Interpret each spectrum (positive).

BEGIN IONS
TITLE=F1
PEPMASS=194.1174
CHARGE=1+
50.9192 6
51.9407 4
54.0247 4
58.0658 14 C3H8N+
89.0601 22
113.9637 11
125.9643 8
126.9716 9
131.9508 11
135.0440 52 C8H7O2+ loss of C3H9N
136.0867 5
149.0596 13 C9H9O2+ loss of C2H7N
149.9614 14
172.9775 10
194.1174 100 C11H16NO2+ precursor
END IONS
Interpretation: The ion is C11H16NO2+. (p = 0.95). tR 414 s.

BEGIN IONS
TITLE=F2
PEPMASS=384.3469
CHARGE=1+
57.0706 26 C4H9+
69.0705 35 C5H9+
71.0861 22 C5H11+
81.0704 18 C6H9+
83.0860 37 C6H11+
85.1016 14 C6H13+
90.9771 28
95.0859 25 C7H11+
97.1016 32 C7H13+
100.0760 13 C5H10NO+
109.1014 11 C8H13+
111.0806 12 C7H11O+
111.1170 17 C8H15+
114.0916 16 C6H12NO+
121.1011 15 C9H13+
135.1169 19 C10H15+
149.1325 12 C11H17+
303.3045 18 C22H39+ loss of CH7NO3
321.3147 33 C22H41O+ loss of CH5NO2
322.3185 10
338.3412 100 C22H44NO+ loss of CH2O2
339.3448 25
END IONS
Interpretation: C23H46NO3+; most likely C23H45NO3 as [M+H]+. No structure assigned. (p = 0.98). tR 418 s.

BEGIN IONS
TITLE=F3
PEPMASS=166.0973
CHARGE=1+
59.0611 6 C2H7N2+
80.9483 2
83.0609 8 C4H7N2+ loss of C4H5NO
84.0450 2
84.9461 3
84.9601 2
85.0764 2
102.9564 3
107.0606 3
109.0762 4
111.0918 2
122.0712 3
123.0789 2
124.0869 100 C6H10N3+ loss of C2H2O
125.0710 16 C6H9N2O+ loss of C2H3N
125.0821 15
125.0901 7
125.9722 4
148.0868 5 C8H10N3+ loss of H2O
149.0709 5 C8H9N2O+ loss of NH3
150.1024 5
166.0973 49 C8H12N3O+ precursor
END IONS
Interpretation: C8H12N3O+; most likely C8H11N3O as [M+H]+. No structure assigned. (p = 0.88). tR 434 s.
Ranked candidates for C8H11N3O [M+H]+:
  N-(2,5-dimethylpyrimidin-4-yl)acetamide, CC(=O)Nc1nc(C)ncc1C (in silico) 0.09
  CC(=O)Nc1cnc(C)nc1C (in silico) 0.04
  CC(=O)Nc1nc(C)cnc1C (in silico) 0.04
  not listed 0.83

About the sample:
Species: Homo sapiens
MS platform: Q Exactive
Material: blood plasma
Dataset: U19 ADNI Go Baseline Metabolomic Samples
